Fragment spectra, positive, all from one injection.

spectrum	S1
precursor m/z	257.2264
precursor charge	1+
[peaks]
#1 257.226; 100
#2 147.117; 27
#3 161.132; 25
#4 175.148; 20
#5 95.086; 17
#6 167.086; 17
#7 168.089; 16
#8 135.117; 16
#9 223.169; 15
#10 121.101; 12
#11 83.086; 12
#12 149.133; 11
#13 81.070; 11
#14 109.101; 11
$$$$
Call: Composition C19H29+; not identified further. (p = 1.00). It comes off at 3.9 min.
Chance of each structure: 8% Androstane-3,17-diol, CC12CCC3C(CCC4CC(O)CCC43C)C1CCC2O as [M+H-2H2O]+; 8% CC12CCCC1C1CC=C3CC(O)CCC3(C)C1CC2 as [M+H-H2O]+; 8% CC12CCCC=C1CCC1C2CCC2(C)C(O)CCC12 as [M+H-H2O]+; 76% something else

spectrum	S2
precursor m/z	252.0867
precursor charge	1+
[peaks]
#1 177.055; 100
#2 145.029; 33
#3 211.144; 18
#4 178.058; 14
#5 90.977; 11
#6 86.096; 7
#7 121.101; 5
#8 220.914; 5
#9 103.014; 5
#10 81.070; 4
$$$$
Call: Composition C12H14NO5+; not identified further. (p = 0.99). It comes off at 2.4 min.

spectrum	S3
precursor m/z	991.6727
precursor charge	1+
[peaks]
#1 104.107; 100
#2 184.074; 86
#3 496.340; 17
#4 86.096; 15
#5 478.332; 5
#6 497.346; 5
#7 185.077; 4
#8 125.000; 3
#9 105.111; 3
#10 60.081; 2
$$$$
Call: Composition C48H101N2O14P2+; not identified further. Class: Glycerophospholipids. (p = 0.98). It comes off at 5.2 min.

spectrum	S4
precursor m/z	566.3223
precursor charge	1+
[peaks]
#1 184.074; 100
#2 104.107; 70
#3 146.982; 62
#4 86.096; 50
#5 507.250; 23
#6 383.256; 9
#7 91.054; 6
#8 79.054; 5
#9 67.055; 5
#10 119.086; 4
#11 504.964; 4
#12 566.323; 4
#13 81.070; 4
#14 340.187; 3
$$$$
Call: Main product ions: 507.250 C25H41NaO7P+, 146.982 C2H5NaO4P+, 104.107 C5H14NO+, 86.096 C5H12N+. Composition C28H50NNaO7P+; not identified further. Class: Glycerophospholipids. (p = 0.95). It comes off at 5.0 min.

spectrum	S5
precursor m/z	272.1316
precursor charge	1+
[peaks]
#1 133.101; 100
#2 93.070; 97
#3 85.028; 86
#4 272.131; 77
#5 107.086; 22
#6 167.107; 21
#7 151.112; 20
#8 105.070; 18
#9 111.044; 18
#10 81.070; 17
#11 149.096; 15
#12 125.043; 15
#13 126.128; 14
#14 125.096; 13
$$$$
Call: Ion C13H22NO3S+, likely [M+H]+ of C13H21NO3S; structure open. (p = 0.76). It comes off at 2.8 min.

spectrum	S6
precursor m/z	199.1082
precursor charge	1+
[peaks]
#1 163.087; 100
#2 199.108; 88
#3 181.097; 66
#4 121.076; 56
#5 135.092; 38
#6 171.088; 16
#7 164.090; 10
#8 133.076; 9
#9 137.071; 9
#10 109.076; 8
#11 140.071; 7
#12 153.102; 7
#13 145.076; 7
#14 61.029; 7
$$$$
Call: Ion C9H15N2O3+, likely [M+H]+ of C9H14N2O3; structure open. Class: Diazines. (p = 0.97). It comes off at 0.4 min.
Chance of each structure for C9H14N2O3 [M+H]+: 26% 2-Methyl-3-(2',3',4'-trihydroxybutyl)pyrazine, Cc1nccnc1CC(O)C(O)CO; 22% 4-(6-methylpyrazin-2-yl)butane-1,2,3-triol, Cc1cncc(CC(O)C(O)CO)n1; 52% something else

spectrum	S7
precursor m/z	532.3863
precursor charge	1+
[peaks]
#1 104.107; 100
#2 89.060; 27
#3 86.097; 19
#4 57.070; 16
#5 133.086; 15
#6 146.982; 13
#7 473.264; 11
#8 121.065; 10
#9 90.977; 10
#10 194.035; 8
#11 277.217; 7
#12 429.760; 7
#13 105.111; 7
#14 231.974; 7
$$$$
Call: Composition C28H54NO8+; not identified further. Class: Benzene and substituted derivatives. (p = 0.99). It comes off at 5.4 min.

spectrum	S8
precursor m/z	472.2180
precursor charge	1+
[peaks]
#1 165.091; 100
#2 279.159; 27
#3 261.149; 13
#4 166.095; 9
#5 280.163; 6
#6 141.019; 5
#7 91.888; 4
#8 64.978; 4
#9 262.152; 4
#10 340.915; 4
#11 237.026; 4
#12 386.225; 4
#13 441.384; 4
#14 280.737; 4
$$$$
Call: Composition C22H34NO10+; not identified further. This ion alone may not settle the call. (p = 0.91). It comes off at 3.3 min.

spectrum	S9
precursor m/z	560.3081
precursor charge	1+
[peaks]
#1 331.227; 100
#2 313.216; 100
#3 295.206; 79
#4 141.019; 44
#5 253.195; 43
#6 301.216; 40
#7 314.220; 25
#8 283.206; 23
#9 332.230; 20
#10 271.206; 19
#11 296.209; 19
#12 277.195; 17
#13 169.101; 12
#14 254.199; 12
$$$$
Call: Fragment formulas: 331.227 C21H31O3+, 301.216 C20H29O2+, 295.206 C21H27O+, 283.206 C20H27O+, 253.195 C19H25+, 141.019 C6H5O4+. Ion C27H46NO11+, likely [M+NH4]+ of C27H42O11; structure open. Class: Steroids and steroid derivatives. (p = 0.91). It comes off at 3.2 min.
Chance of each structure for C27H42O11 [M+NH4]+: 12% CC12CCC(OC3OC(C(=O)O)C(O)C(O)C3O)CC1CCC1C2C(O)CC2(C)C1CCC2(O)C(=O)CO; 9% Cortolone-3-glucuronide, CC12CC(OC3OC(C(=O)O)C(O)C(O)C3O)CCC1CCC1C2C(=O)CC2(C)C1CCC2(O)C(O)CO; 79% something else

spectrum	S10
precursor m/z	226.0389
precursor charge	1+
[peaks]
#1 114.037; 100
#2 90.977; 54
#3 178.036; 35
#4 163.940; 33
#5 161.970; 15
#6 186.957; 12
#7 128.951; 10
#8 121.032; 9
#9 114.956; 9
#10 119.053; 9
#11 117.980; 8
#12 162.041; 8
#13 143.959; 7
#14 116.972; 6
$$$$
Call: Ion C7H16NOS3+, likely [M+H]+ of C7H15NOS3; structure open. (p = 0.93). It comes off at 2.6 min.
Chance of each structure for C7H15NOS3 [M+H]+: 33% methyl N-(4-methylsulfinylbutyl)carbamodithioate, CSC(=S)NCCCCS(C)=O; 67% something else

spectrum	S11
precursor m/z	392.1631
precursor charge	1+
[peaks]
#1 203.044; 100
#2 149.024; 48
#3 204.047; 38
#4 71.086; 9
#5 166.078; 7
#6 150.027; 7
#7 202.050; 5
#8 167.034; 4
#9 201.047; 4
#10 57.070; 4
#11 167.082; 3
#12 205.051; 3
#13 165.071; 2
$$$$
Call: No confident match or formula. It comes off at 3.8 min.

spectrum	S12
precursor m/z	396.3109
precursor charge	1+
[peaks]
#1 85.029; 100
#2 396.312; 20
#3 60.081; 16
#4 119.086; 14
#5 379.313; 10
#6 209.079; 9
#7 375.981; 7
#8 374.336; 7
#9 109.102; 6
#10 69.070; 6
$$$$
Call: Composition C23H42NO4+; not identified further. Class: Fatty Acyls. (p = 1.00). It comes off at 5.0 min.

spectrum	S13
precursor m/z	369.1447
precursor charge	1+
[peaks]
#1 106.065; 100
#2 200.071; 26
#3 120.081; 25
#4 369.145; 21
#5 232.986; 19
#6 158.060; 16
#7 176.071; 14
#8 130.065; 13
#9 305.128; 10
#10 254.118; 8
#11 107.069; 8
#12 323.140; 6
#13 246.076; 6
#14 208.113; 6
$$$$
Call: Ion C20H21N2O5+, likely [M+H]+ of C20H20N2O5; structure open. Class: Carboxylic acids and derivatives. (p = 0.98). It comes off at 3.5 min.
Chance of each structure for C20H20N2O5 [M+H]+: 13% O=C(O)CC(N=Cc1ccccc1)C(=O)NC(Cc1ccccc1)C(=O)O (in silico); 5% O=C(O)CC1NC(c2ccccc2)N(C(Cc2ccccc2)C(=O)O)C1=O (in silico); 82% something else

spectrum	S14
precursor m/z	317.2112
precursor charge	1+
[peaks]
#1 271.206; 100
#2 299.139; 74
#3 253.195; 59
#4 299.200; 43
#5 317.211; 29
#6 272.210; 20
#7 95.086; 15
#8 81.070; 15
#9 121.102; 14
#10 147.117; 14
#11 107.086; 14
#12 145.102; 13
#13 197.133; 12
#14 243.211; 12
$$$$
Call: Composition C20H29O3+; not identified further. (p = 0.99). It comes off at 3.7 min.
Chance of each structure: 20% CC1(C(=O)O)CCCC2(C)C1CCC13CC(CCC21)C1(CO)OC31 as [M+H-H2O]+; 4% C=C1CC23CCC1CC2C1(C)CCCC2(C)C(=O)OC(C21)C3O as [M+H]+; 76% something else

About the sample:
Sample origin: Homo sapiens
Acquired on: Q Exactive
Study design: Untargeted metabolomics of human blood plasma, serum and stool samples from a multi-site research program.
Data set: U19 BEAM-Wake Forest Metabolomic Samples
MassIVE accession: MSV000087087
